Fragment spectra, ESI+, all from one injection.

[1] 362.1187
[120.0832,2%] (C5H14NS+)
[134.0495,1%]
[135.0047,1%]
[136.0807,2%] (C5H14NOS+)
[137.0800,1%] (C5H13O4+)
[148.0614,1%] (C5H10NO4+)
[149.0718,11%] (C8H9N2O+ from *c1nc2ccc(OC)cc2[nH]1)
[150.0475,1%]
[150.0921,12%] (C9H12NO+ from *Cc1ncc(C)c(OC)c1C)
[151.0991,4%]
[152.1008,1%]
[166.0874,3%] (C9H12NO2+)
[168.0700,1%] (C5H14NO3S+)
[168.1013,13%] (C9H14NO2+)
[169.1084,2%]
[170.0985,1%]
[195.0233,6%]
[196.0277,1%]
[200.0309,1%]
[214.0042,1%]
[214.0542,9%] (C9H12NO3S+ from *S(=O)(=O)Cc1ncc(C)c(OC)c1C)
[226.9857,1%]
[251.1018,1%] (C12H15N2O4+)
[268.1083,1%]
[269.1146,1%]
[272.0070,1%]
[283.1326,3%]
[292.8025,1%]
[298.1561,15%] (C17H20N3O2+ (loss of O2S))
[298.2450,1%]
[299.1594,3%]
[300.1707,1%]
[317.8942,1%]
[347.2195,1%]
[348.9133,1%]
[362.1187,100%] (C17H20N3O4S+ precursor)
What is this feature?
[M+H]+ of C17H19N3O4S: Omeprazole sulfone, COc1ccc2nc(S(=O)(=O)Cc3ncc(C)c(OC)c3C)[nH]c2c1. Elutes at 3.0 min.
Ranked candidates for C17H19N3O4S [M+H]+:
  Omeprazole sulfone, COc1ccc2nc(S(=O)(=O)Cc3ncc(C)c(OC)c3C)[nH]c2c1 93%
  not listed 7%

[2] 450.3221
[147.1200,2%]
[158.0818,4%] (C7H12NO3+)
[161.1332,2%] (C12H17+)
[175.1510,3%]
[177.1299,4%]
[187.1504,2%] (C14H19+)
[201.1647,8%] (C15H21+)
[203.1828,2%]
[215.1812,3%] (C16H23+)
[238.1434,2%] (C13H20NO3+)
[321.2606,7%]
[339.2693,13%] (C24H35O+)
[340.2649,3%]
[414.3029,100%] (C26H40NO3+ (loss of 2 H2O))
[415.3038,24%]
[416.3092,3%]
[432.3150,16%] (C26H42NO4+ (loss of H2O))
[433.3107,4%]
Annotation?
Glycoursodeoxycholic acid, C26H43NO5, [M+H]+, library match (level 2). SMILES CC(CCC(=O)NCC(=O)O)C1CCC2C3C(O)CC4CC(O)CCC4(C)C3CCC12C The spectrum does not separate it from Glycohyodeoxycholic acid (CC(CCC(=O)NCC(=O)O)C1CCC2C3CC(O)C4CC(O)CCC4(C)C3CCC12C). Elutes at 3.7 min.

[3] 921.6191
[120.0813,8%] (C8H10N+)
[129.1078,5%]
[147.0791,5%]
[215.1807,7%] (C16H23+)
[243.1040,6%]
[251.1074,6%] (C17H15O2+)
[410.1984,5%]
[414.2939,5%]
[428.3108,5%]
[472.3056,100%]
[473.3064,41%]
[474.3112,9%]
[631.0011,4%]
[721.8633,4%]
[824.8210,5%]
[867.1173,4%]
[915.1781,5%]
[918.1323,6%]
[918.9136,5%]
[921.6165,21%] (C52H86N2NaO10+ precursor)
Annotation?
Composition C52H86N2NaO10+; not identified further. Elutes at 3.8 min.

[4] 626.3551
[158.0831,4%]
[177.1275,6%] (C12H17O+)
[201.1645,6%] (C15H21+)
[211.1510,5%]
[229.1935,6%] (C17H25+)
[240.1356,4%]
[255.2104,5%] (C19H27+)
[270.9358,4%]
[297.2286,4%]
[321.2567,5%] (C24H33+)
[328.2669,4%]
[333.2271,4%]
[339.2664,17%] (C24H35O+)
[379.2955,4%] (C27H39O+)
[381.3200,15%]
[399.3285,10%] (C27H43O2+)
[400.3248,4%] (C26H42NO2+)
[405.2451,4%]
[413.3137,5%]
[414.2999,100%] (C26H40NO3+)
[415.3011,32%]
[417.3372,13%] (C27H45O3+)
[418.3411,8%]
[432.3130,97%] (C26H42NO4+)
[433.3152,27%]
[450.3280,51%]
[451.3474,6%]
[452.3292,5%]
[541.0409,4%]
[590.3450,5%]
[608.3426,12%] (C32H50NO10+ (loss of H2O))
[609.3585,4%]
[622.0346,4%]
[623.0314,78%]
[623.2317,5%]
[624.0295,15%]
Annotation?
Ion C32H52NO11+, likely [M+H]+ of C32H51NO11; structure open. Elutes at 3.5 min.
Ranked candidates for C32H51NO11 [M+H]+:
  Glycochenodeoxycholic acid 3-glucuronide, CC(CCC(=O)NCC(=O)O)C1CCC2C3C(O)CC4CC(OC5OC(C(=O)O)C(O)C(O)C5O)CCC4(C)C3CCC12C 23%
  CC(CCC(=O)NCC(=O)O)C1CCC2C3CCC4CC(OC5OC(C(=O)O)C(O)C(O)C5O)CCC4(C)C3CC(O)C12C (in silico) 8%
  not listed 69%

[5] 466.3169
[158.0832,11%]
[171.1168,3%] (C13H15+)
[173.1354,3%]
[185.1302,4%]
[191.1508,3%]
[199.1526,4%]
[200.1575,2%]
[201.1610,3%]
[209.1355,7%]
[210.1299,3%] (C15H16N+)
[211.1509,3%]
[213.1661,5%] (C16H21+)
[216.1464,2%]
[227.1425,12%] (C16H19O+)
[227.1806,8%] (C17H23+)
[229.1615,4%]
[241.1972,3%] (C18H25+)
[255.1759,3%] (C18H23O+)
[256.3153,2%]
[265.8300,2%]
[277.1948,3%]
[304.1897,3%]
[319.2453,13%]
[320.2467,5%]
[337.2529,34%] (C24H33O+)
[338.2586,16%]
[355.2574,4%]
[412.1974,2%]
[412.2867,100%] (C26H38NO3+ (loss of 3 H2O))
[413.2884,37%]
[414.2912,3%]
[430.2985,39%] (C26H40NO4+ (loss of 2 H2O))
[431.2974,17%]
[432.3086,3%]
[448.3065,9%] (C26H42NO5+ (loss of H2O))
[466.3215,11%] (C26H44NO6+ precursor)
Identity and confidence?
glycocholic acid, C26H43NO6, [M+H]+, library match (level 2). SMILES CC(CCC(=O)NCC(=O)O)C1CCC2C3C(O)CC4CC(O)CCC4(C)C3CC(O)C12C. Elutes at 3.4 min.

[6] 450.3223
[76.0384,5%] (C2H6NO2+)
[126.0954,2%]
[158.0834,6%]
[175.1508,4%]
[176.1558,3%]
[177.1317,2%]
[187.1540,3%]
[206.1662,2%]
[215.1808,6%] (C16H23+)
[225.1663,3%]
[238.1487,3%]
[241.1886,2%]
[252.1521,2%]
[297.2362,2%]
[297.2598,4%]
[305.1151,2%]
[321.2627,5%] (C17H37O5+)
[322.2643,4%]
[332.2201,2%]
[333.2199,2%]
[339.2687,19%] (C24H35O+)
[340.2797,3%]
[341.1875,2%]
[414.3040,100%] (C26H40NO3+ (loss of 2 H2O))
[415.2281,3%]
[415.2995,21%]
[416.3114,9%]
[432.3172,27%]
[433.3157,8%]
[434.3203,3%]
Best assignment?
[M+H]+ of C26H43NO5. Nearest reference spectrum Glycoursodeoxycholic acid, CC(CCC(=O)NCC(=O)O)C1CCC2C3C(O)CC4CC(O)CCC4(C)C3CCC12C; the fit is partial, so an isomer is as likely. The spectrum does not separate it from Glycohyodeoxycholic acid (CC(CCC(=O)NCC(=O)O)C1CCC2C3CC(O)C4CC(O)CCC4(C)C3CCC12C). Elutes at 3.8 min.

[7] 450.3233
[158.0820,3%] (C7H12NO3+)
[211.1493,2%] (C16H19+)
[215.1813,5%] (C16H23+)
[229.1606,2%] (C16H21O+)
[278.1768,2%]
[306.2074,3%]
[321.2581,6%] (C24H33+)
[339.2701,13%] (C24H35O+)
[340.2749,3%]
[414.3022,100%] (C26H40NO3+ (loss of 2 H2O))
[415.3053,27%]
[416.3105,4%]
[432.3138,12%] (C26H42NO4+ (loss of H2O))
[433.3170,4%]
[450.3223,4%] (C26H44NO5+ precursor)
What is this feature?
Putatively Glycoursodeoxycholic acid (C26H43NO5, [M+H]+): CC(CCC(=O)NCC(=O)O)C1CCC2C3C(O)CC4CC(O)CCC4(C)C3CCC12C Ambiguous: Glycohyodeoxycholic acid (CC(CCC(=O)NCC(=O)O)C1CCC2C3CC(O)C4CC(O)CCC4(C)C3CCC12C) fits too. Elutes at 3.8 min.

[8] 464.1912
[129.0232,3%]
[137.0673,5%]
[161.0662,4%]
[172.8840,4%]
[175.0782,3%]
[188.0508,4%]
[192.1426,3%]
[199.1482,3%]
[203.0699,41%] (C12H11O3+)
[204.0737,6%]
[205.1071,3%]
[210.1221,3%]
[241.9653,3%]
[269.0854,4%]
[271.0986,3%]
[287.9597,3%]
[288.1597,100%] (C17H22NO3+)
[288.3213,3%]
[289.0738,3%]
[289.1610,19%]
[290.1656,6%]
[290.7360,4%]
[310.7222,4%]
[330.1760,4%]
[335.2437,2%]
[375.0681,5%]
[375.1273,4%]
[383.0977,3%]
[419.8998,3%]
[439.0720,4%]
[464.1954,47%] (C23H30NO9+ precursor)
What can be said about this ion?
Ion C23H30NO9+, likely [M+H]+ of C23H29NO9; structure open. Likely class: Organooxygen compounds. Elutes at 3.0 min.
Ranked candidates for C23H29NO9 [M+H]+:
  COc1cc(C=CC=CC(=O)N2CCCCC2)ccc1OC1OC(C(=O)O)C(O)C(O)C1O (in silico) 20%
  not listed 80%

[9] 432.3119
[76.0385,22%] (C2H6NO2+)
[107.0834,10%]
[137.1017,12%]
[137.1347,6%]
[146.0296,10%]
[147.1158,12%] (C11H15+)
[171.1152,9%] (C13H15+)
[172.9229,9%]
[174.0100,7%]
[175.1126,13%] (C12H15O+)
[175.1496,10%] (C13H19+)
[176.2023,10%]
[185.1313,11%] (C14H17+)
[201.1663,7%]
[215.1840,11%]
[238.1721,10%]
[242.1984,8%]
[264.1643,7%]
[304.2001,8%]
[308.1591,16%]
[318.2046,9%] (C19H28NO3+)
[321.2609,9%] (C24H33+)
[322.2318,7%]
[324.1330,9%]
[339.2145,7%]
[340.2692,12%]
[367.7199,9%]
[383.9151,10%]
[410.1335,7%]
[414.1889,6%]
[414.3012,100%] (C26H40NO3+ (loss of H2O))
[415.3083,28%]
[416.3196,7%]
[417.2442,7%]
[430.3342,8%]
[432.3103,21%] (C26H42NO4+ precursor)
What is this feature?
Composition C26H42NO4+; not identified further. Elutes at 3.6 min.

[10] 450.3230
[76.0391,3%] (C2H6NO2+)
[147.1179,2%]
[161.1329,3%]
[201.1642,2%] (C15H21+)
[211.1484,2%]
[215.1810,3%] (C16H23+)
[321.2599,7%]
[339.2682,15%] (C24H35O+)
[340.2728,3%]
[414.3022,100%] (C26H40NO3+ (loss of 2 H2O))
[415.3053,27%]
[416.3066,5%]
[432.3141,12%] (C26H42NO4+ (loss of H2O))
[433.3183,3%]
[450.3230,4%] (C26H44NO5+ precursor)
Identity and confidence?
Glycoursodeoxycholic acid, C26H43NO5, [M+H]+, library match (level 2). SMILES C1CC(O)CC2CC(O)C3C(CCC4(C)C(C(C)CCC(=O)NCC(=O)O)CCC34)C12C The spectrum does not separate it from glycodeoxycholic acid (CC(CCC(=O)NCC(=O)O)C1CCC2C3CCC4CC(O)CCC4(C)C3CC(O)C12C). Elutes at 3.8 min.

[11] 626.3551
[161.1346,2%]
[191.1075,2%]
[215.1778,3%]
[243.1744,2%]
[295.2487,2%]
[305.1985,3%]
[321.2532,3%]
[332.2296,2%]
[339.2693,6%] (C24H35O+)
[357.2744,2%]
[381.3201,2%]
[400.3314,3%]
[414.3008,100%] (C26H40NO3+)
[415.3085,32%]
[416.3024,5%] (C22H42NO6+)
[432.3134,53%] (C26H42NO4+)
[433.3149,11%]
[434.3196,4%]
[450.3210,20%] (C26H44NO5+)
[451.3344,6%]
[541.0095,3%]
[590.3304,5%] (C32H48NO9+ (loss of 2 H2O))
[591.3278,3%]
[608.3238,2%]
[609.3456,4%]
[622.0271,3%]
[622.0671,2%]
[623.0328,29%]
[624.0359,15%]
[626.3585,5%] (C32H52NO11+ precursor)
What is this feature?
Ion C32H52NO11+, likely [M+H]+ of C32H51NO11; structure open. Elutes at 3.5 min.
Ranked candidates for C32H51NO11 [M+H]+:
  Glycochenodeoxycholic acid 3-glucuronide, CC(CCC(=O)NCC(=O)O)C1CCC2C3C(O)CC4CC(OC5OC(C(=O)O)C(O)C(O)C5O)CCC4(C)C3CCC12C 23%
  CC(CCC(=O)NCC(=O)O)C1CCC2C3CCC4CC(OC5OC(C(=O)O)C(O)C(O)C5O)CCC4(C)C3CC(O)C12C (in silico) 8%
  not listed 69%

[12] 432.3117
[99.0837,7%]
[107.0862,5%] (C8H11+)
[108.0901,5%]
[123.1167,6%] (C9H15+)
[137.1007,4%]
[147.1154,5%] (C11H15+)
[149.1333,11%] (C11H17+)
[158.0819,5%] (C7H12NO3+)
[159.0912,6%]
[163.1111,4%] (C11H15O+)
[201.1685,6%]
[202.1638,5%]
[203.1778,11%] (C15H23+)
[213.1537,7%]
[215.1808,5%] (C16H23+)
[231.1769,6%] (C16H23O+)
[239.1833,5%]
[242.1998,6%]
[252.1634,7%]
[259.2408,5%] (C19H31+)
[271.2079,5%] (C19H27O+)
[277.0378,5%]
[289.1160,6%]
[304.1803,5%]
[306.2037,7%] (C18H28NO3+)
[321.2627,7%]
[322.2599,4%]
[339.2126,4%]
[339.2704,26%] (C24H35O+ (loss of C2H7NO3))
[340.2755,18%]
[348.7991,5%]
[413.3056,6%]
[414.2998,100%] (C26H40NO3+ (loss of H2O))
[415.3123,25%]
[416.3142,4%]
[432.3135,11%] (C26H42NO4+ precursor)
Annotation?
Composition C26H42NO4+; not identified further. Possibly formed in the source. Elutes at 3.8 min.

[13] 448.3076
[123.1175,3%] (C9H15+)
[125.1001,3%]
[129.0683,2%] (C10H9+)
[145.1010,2%] (C11H13+)
[149.1302,3%]
[199.1451,3%]
[201.1669,3%]
[213.1680,7%]
[227.1440,4%] (C16H19O+)
[239.1835,3%]
[245.1573,9%]
[261.1978,4%]
[309.2589,31%] (C23H33+)
[310.2642,9%]
[318.9037,2%]
[337.2552,13%] (C24H33O+)
[338.2528,11%]
[355.2141,2%]
[355.2644,44%] (C24H35O2+ (loss of C2H7NO3))
[356.2645,12%]
[357.2698,3%]
[365.2804,3%]
[371.2406,2%]
[371.9938,3%]
[373.2748,15%] (C24H37O3+ (loss of C2H5NO2))
[374.2793,4%]
[376.8870,3%]
[379.3156,3%]
[408.8750,2%]
[412.2808,8%] (C26H38NO3+ (loss of 2 H2O))
[423.9196,3%]
[430.2957,24%] (C26H40NO4+ (loss of H2O))
[431.2846,3%]
[431.3117,3%]
[432.3237,4%]
[448.3076,100%] (C26H42NO5+ precursor)
What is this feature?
Ion C26H42NO5+, likely [M+H]+ of C26H41NO5; structure open. Elutes at 3.6 min.
Ranked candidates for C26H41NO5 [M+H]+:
  CC(CCC(=O)NCC(=O)O)C1CCC2C3CCC4CC(O)CCC4(C)C3CC(=O)C12C (in silico) 15%
  7-oxo-glycolithocholate, CC(CCC(=O)NCC(=O)O)C1CCC2C3C(=O)CC4CC(O)CCC4(C)C3CCC12C 3%
  not listed 82%

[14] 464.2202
[150.0941,2%] (C6H13FNO2+)
[178.0883,1%] (C10H12NO2+)
[199.0884,2%]
[201.1673,2%]
[212.1336,2%]
[215.0918,1%]
[232.0844,2%]
[238.1066,4%]
[253.1945,2%]
[254.2126,2%]
[271.2094,1%]
[279.1314,2%] (C18H16FN2+)
[284.1223,2%]
[288.1604,17%]
[289.2100,2%]
[296.1469,2%]
[297.0890,1%]
[297.1231,16%] (C15H14FN6+)
[298.1246,3%]
[302.1330,2%]
[316.1446,1%]
[317.1557,3%]
[320.1846,2%]
[325.1593,2%]
[331.1678,2%]
[332.6879,1%]
[336.1015,2%] (C16H11FN7O+)
[348.8835,2%]
[376.1605,2%] (C21H19FN5O+ (loss of C3H8N2O))
[404.1921,6%] (C23H23FN5O+ (loss of CH4N2O))
[407.3577,2%]
[420.9388,2%]
[447.1980,2%] (C24H24FN6O2+ (loss of NH3))
[449.2329,2%]
[459.7562,3%]
[464.2195,100%] (C24H27FN7O2+ precursor)
Identity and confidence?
Formula only (level 4): C24H26FN7O2, [M+H]+. Elutes at 3.1 min.

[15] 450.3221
[135.1202,2%]
[147.1175,2%] (C11H15+)
[158.0830,3%] (C7H12NO3+)
[159.1168,3%]
[161.1328,2%] (C12H17+)
[175.1522,6%]
[177.1316,3%]
[201.1663,5%]
[211.1516,2%]
[213.1644,3%] (C16H21+)
[215.1794,2%] (C16H23+)
[216.1897,2%]
[238.1399,2%]
[252.1617,2%] (C14H22NO3+)
[311.2733,3%]
[321.2611,5%]
[332.2230,2%]
[339.2671,13%] (C24H35O+)
[340.2753,4%]
[396.2853,3%]
[414.3015,100%] (C26H40NO3+ (loss of 2 H2O))
[415.3051,22%]
[416.3063,3%]
[432.3121,12%] (C26H42NO4+ (loss of H2O))
[433.3178,4%]
[434.3172,3%]
Best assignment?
Level 3: C26H43NO5 | [M+H]+ | Glycoursodeoxycholic acid or isomer | CC(CCC(=O)NCC(=O)O)C1CCC2C3C(O)CC4CC(O)CCC4(C)C3CCC12C The isomer Glycohyodeoxycholic acid (CC(CCC(=O)NCC(=O)O)C1CCC2C3CC(O)C4CC(O)CCC4(C)C3CCC12C) fits about as well. Elutes at 3.7 min.

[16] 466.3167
[107.0863,2%]
[149.1366,2%]
[158.0825,10%] (C7H12NO3+)
[159.1142,4%]
[187.1471,3%] (C14H19+)
[199.1519,4%]
[208.1735,3%]
[209.1337,7%] (C16H17+)
[211.1464,2%] (C16H19+)
[212.1296,2%]
[213.1631,6%] (C16H21+)
[214.1531,3%]
[225.1670,3%]
[226.1489,3%]
[227.1461,7%]
[239.1768,3%] (C18H23+)
[241.8228,3%]
[265.1914,3%]
[291.1179,3%]
[293.2316,3%] (C15H33O5+)
[295.2233,2%]
[316.1930,2%]
[319.2444,14%]
[337.2096,3%]
[337.2529,28%] (C24H33O+)
[338.2583,13%]
[412.2186,3%]
[412.2881,100%] (C26H38NO3+ (loss of 3 H2O))
[413.2920,34%]
[414.2999,3%]
[430.2950,46%] (C26H40NO4+ (loss of 2 H2O))
[431.3042,16%]
[432.3037,4%]
[448.3150,9%]
[449.3179,4%]
[452.2709,3%]
Annotation?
[M+H]+ of C26H43NO6. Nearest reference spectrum glycocholic acid, CC(CCC(=O)NCC(=O)O)C1CCC2C3C(O)CC4CC(O)CCC4(C)C3CC(O)C12C; the fit is partial, so an isomer is as likely. Elutes at 3.4 min.

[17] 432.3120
[121.0994,10%] (C9H13+)
[147.1187,8%] (C11H15+)
[149.1394,9%]
[151.1142,6%]
[158.0802,8%] (C7H12NO3+)
[161.1368,7%]
[173.1321,11%] (C13H17+)
[175.1497,5%] (C13H19+)
[177.1280,7%] (C12H17O+)
[189.1316,7%]
[189.1646,6%] (C14H21+)
[198.1280,6%] (C14H16N+)
[199.1522,6%]
[201.1196,5%]
[212.1569,5%]
[215.1826,10%]
[227.1856,13%]
[230.1702,5%]
[238.1397,6%]
[241.1912,6%]
[242.1949,6%]
[252.1632,6%]
[266.2142,6%] (C16H28NO2+)
[304.1855,5%]
[306.2187,6%]
[311.2781,8%]
[321.2599,7%] (C24H33+)
[332.2273,10%]
[339.2692,16%] (C24H35O+ (loss of C2H7NO3))
[357.2823,8%] (C24H37O2+ (loss of C2H5NO2))
[372.0648,7%]
[398.2906,6%]
[414.3014,100%] (C26H40NO3+ (loss of H2O))
[415.3004,23%]
[426.3429,5%]
[432.3163,19%]
Annotation?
Composition C26H42NO4+; not identified further. Possibly formed in the source. Elutes at 3.7 min.

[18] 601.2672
[189.1345,2%]
[212.1316,3%]
[239.1187,3%]
[243.1135,3%]
[253.0978,2%]
[285.1239,6%] (C16H17N2O3+)
[299.0870,2%]
[299.1413,100%]
[300.1442,25%]
[301.1176,8%]
[301.1535,7%]
[302.1619,2%]
[303.1343,21%] (C16H19N2O4+)
[304.1497,3%]
[351.3082,6%]
[369.3205,4%]
[387.3357,4%]
[601.2614,6%] (C33H37N4O7+ precursor)
What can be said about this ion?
Ion C33H37N4O7+, likely [M+H]+ of C33H36N4O7; structure open. Elutes at 3.6 min.

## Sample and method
Sample origin: Homo sapiens
Mass spectrometer: maXis
Preparation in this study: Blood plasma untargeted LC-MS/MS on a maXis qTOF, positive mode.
Time: 360 min after dosing
Method: LC-MS/MS positive mode maXis
Material: blood plasma
Treatment: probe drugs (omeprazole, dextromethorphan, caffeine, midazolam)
Clinical group: after antibiotics
Dataset: INN - Drug Metabolism Blood
Tags: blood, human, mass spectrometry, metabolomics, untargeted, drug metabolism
